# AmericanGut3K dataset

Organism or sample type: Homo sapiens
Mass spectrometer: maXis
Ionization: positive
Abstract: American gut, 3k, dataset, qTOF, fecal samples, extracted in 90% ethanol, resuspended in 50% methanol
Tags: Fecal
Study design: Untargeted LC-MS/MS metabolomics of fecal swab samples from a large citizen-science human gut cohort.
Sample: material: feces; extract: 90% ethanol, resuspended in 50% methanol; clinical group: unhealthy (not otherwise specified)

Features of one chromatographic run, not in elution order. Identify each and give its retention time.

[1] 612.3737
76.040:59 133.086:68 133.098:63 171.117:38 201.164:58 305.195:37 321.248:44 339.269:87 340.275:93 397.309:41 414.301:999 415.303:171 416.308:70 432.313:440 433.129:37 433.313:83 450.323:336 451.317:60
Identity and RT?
C32H54NO10+; most likely C32H53NO10 as [M+H]+. No structure assigned. Likely class: Steroids and steroid derivatives. (p = 0.91). tR 4.5 min.
Peak assignments: 451.317 C30H43O3+ loss of C2H11NO7; 414.301 C26H40NO3+ loss of C6H14O7; 397.309 C27H41O2+; 201.164 C15H21+; 133.086 C6H13O3+
Ranked candidates for C32H53NO10 [M+H]+: CC(CCC(=O)NCC(=O)O)C1CCC2C3C(O)CC4CC(OC5OC(CO)C(O)C(O)C5O)CCC4(C)C3CCC12C (in silico) 9%; CC(CCC(=O)NCC(=O)O)C1CCC2C3CCC4CC(OC5OC(CO)C(O)C(O)C5O)CCC4(C)C3CC(O)C12C 6%; CC(CCC(=O)NCC(=O)O)C1CCC2C3C(OC4OC(CO)C(O)C(O)C4O)CC4CC(O)CCC4(C)C3CCC12C (in silico) 3%; not listed 82%

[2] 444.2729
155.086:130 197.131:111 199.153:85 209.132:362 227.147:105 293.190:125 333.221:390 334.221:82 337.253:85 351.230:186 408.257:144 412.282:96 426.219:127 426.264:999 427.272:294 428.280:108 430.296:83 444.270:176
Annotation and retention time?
Tentative composition C26H38NO5+. (p = 0.87). tR 4.5 min.
Peak assignments: 444.270 C26H38NO5+ precursor; 427.272 C26H37NO4+•; 426.264 C26H36NO4+ loss of H2O; 351.230 C24H31O2+ loss of C2H7NO3; 337.253 C24H33O+ loss of C2H5NO4; 333.221 C24H29O+ loss of C2H9NO4; 293.190 C21H25O+ loss of C5H13NO4; 209.132 C16H17+; 197.131 C15H17+

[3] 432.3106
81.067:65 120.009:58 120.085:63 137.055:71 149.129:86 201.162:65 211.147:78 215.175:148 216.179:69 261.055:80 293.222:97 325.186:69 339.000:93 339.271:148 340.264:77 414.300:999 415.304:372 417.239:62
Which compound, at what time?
The ion is C26H42NO4+. (p = 1.00). tR 4.2 min.
Peak assignments: 414.300 C26H40NO3+ loss of H2O; 340.264 C23H34NO+ loss of C3H8O3; 211.147 C16H19+; 201.162 C15H21+

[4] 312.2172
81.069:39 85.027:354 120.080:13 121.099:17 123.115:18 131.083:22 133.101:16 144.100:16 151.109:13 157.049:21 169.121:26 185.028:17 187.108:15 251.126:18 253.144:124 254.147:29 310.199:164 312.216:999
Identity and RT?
[M+H]+ of CAR 10:2, C17H29NO4 (rule-based lipid annotation). The chain is known only by its carbons and double bonds. tR 4.1 min.
Peak assignments: 312.216 C17H30NO4+ precursor; 169.121 C10H17O2+ loss of C7H13NO2; 157.049 C7H9O4+ loss of C10H21N; 144.100 C7H14NO2+ loss of C10H16O2; 133.101 C10H13+ loss of C7H17NO4; 85.027 C4H5O2+; 81.069 C6H9+

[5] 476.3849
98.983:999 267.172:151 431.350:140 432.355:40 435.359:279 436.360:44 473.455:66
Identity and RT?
The ion is C26H55NO4P+. (p = 0.97). tR 8.9 min.
Peak assignments: 435.359 C24H52O4P+ loss of C2H3N; 267.172 C12H28O4P+; 98.983 H4O4P+

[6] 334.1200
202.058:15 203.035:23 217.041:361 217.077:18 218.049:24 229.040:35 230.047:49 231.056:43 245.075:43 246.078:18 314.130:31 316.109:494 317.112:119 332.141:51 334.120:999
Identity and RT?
C16H17FN3O4+; most likely C16H16FN3O4 as [M+H]+. No structure assigned. Likely class: Quinolines and derivatives. (p = 0.96). tR 3.4 min.
Peak assignments: 334.120 C16H17FN3O4+ precursor; 316.109 C16H15FN3O3+ loss of H2O; 231.056 C12H8FN2O2+ loss of C4H9NO2; 229.040 C12H6FN2O2+ loss of C4H11NO2; 217.041 C11H6FN2O2+ loss of C5H11NO2
Ranked candidates for C16H16FN3O4 [M+H]+: O=CNCCNc1cc2c(cc1F)c(=O)c(C(=O)O)cn2C1CC1 (in silico) 17%; CC1COc2c(N3CC(N)C3)c(F)cc3c(=O)c(C(=O)O)cn1c23 8%; not listed 75%

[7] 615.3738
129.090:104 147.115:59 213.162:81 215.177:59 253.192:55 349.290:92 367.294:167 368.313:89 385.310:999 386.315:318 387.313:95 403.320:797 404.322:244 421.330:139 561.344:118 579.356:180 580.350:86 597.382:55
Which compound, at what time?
C32H55O11+; most likely C32H54O11 as [M+H]+. No structure assigned. Likely class: Steroids and steroid derivatives. (p = 0.95). tR 4.4 min.
Peak assignments: 421.330 C26H45O4+ loss of C6H10O7; 403.320 C26H43O3+; 385.310 C26H41O2+; 215.177 C16H23+; 213.162 C16H21+; 129.090 C7H13O2+

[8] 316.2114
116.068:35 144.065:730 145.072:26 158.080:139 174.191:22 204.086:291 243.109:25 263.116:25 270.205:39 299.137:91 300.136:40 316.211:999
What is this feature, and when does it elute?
C16H30NO5+; most likely C16H29NO5 as [M+H]+. No structure assigned. Likely class: Carboxylic acids and derivatives. (p = 0.95). tR 4.1 min.
Peak assignments: 316.211 C16H30NO5+ precursor; 270.205 C15H28NO3+ loss of CH2O2; 204.086 C8H14NO5+ loss of C8H16; 158.080 C7H12NO3+ loss of C9H18O2; 144.065 C6H10NO3+ loss of C10H20O2

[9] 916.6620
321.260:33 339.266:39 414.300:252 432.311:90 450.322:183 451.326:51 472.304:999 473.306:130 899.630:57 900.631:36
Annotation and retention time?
The ion is C52H90N3O10+. This ion alone may not settle the call. (p = 0.94). tR 5.0 min.
Peak assignments: 899.630 C52H87N2O10+ loss of NH3; 472.304 C28H42NO5+; 450.322 C29H42N2O2+•

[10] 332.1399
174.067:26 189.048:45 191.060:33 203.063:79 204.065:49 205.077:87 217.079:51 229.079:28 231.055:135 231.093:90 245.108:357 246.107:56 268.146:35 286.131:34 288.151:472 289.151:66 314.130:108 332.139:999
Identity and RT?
C17H19FN3O3+; most likely C17H18FN3O3 as [M+H]+. No structure assigned. Likely class: Quinolines and derivatives. (p = 0.95). tR 2.9 min.
Peak assignments: 332.139 C17H19FN3O3+ precursor; 288.151 C16H19FN3O+ loss of CO2; 245.108 C14H14FN2O+ loss of C3H5NO2; 231.093 C13H12FN2O+ loss of C4H7NO2; 231.055 C12H8FN2O2+ loss of C5H11NO; 205.077 C11H10FN2O+ loss of C6H9NO2; 204.065 C11H10NO3+ loss of C6H9FN2; 191.060 C10H8FN2O+ loss of C7H11NO2; 174.067 C6H9FN3O2+ loss of C11H10O

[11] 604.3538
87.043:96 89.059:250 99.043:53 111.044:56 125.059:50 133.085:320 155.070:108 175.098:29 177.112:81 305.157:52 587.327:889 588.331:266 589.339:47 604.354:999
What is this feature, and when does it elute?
C26H54NO14+; most likely C26H50O14 as [M+NH4]+. No structure assigned. (p = 0.96). tR 3.1 min.
Peak assignments: 604.354 C26H54NO14+ precursor; 587.327 C26H51O14+ loss of NH3; 305.157 C14H25O7+; 177.112 C8H17O4+; 155.070 C8H11O3+; 133.085 C6H13O3+; 125.059 C7H9O2+; 111.044 C6H7O2+; 99.043 C5H7O2+; 89.059 C4H9O2+; 87.043 C4H7O2+

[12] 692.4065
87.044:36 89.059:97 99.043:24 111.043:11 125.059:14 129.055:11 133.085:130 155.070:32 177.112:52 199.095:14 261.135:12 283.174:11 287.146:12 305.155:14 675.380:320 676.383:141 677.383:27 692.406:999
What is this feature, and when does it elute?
C30H62NO16+; most likely C30H58O16 as [M+NH4]+. No structure assigned. (p = 0.92). tR 3.2 min.
Peak assignments: 692.406 C30H62NO16+ precursor; 675.380 C30H59O16+ loss of NH3; 199.095 C10H15O4+; 177.112 C8H17O4+; 155.070 C8H11O3+; 133.085 C6H13O3+; 125.059 C7H9O2+; 99.043 C5H7O2+; 89.059 C4H9O2+; 87.044 C4H7O2+
Ranked candidates for C30H58O16 [M+NH4]+: OCCOCCOCCOCCOCCOCCOC1COC2C(OCCOCCOCCOCCOCCOCCO)COC12 (in silico) 8%; O=C(O)CCCCC(=O)OCCOCCOCCOCCOCCOCCOCCOCCOCCOCCOCCOCCO 4%; O=C(CCCCC(=O)OCCOCCOCCOCCOCCOCCO)OCCOCCOCCOCCOCCOCCO (in silico) 3%; not listed 85%
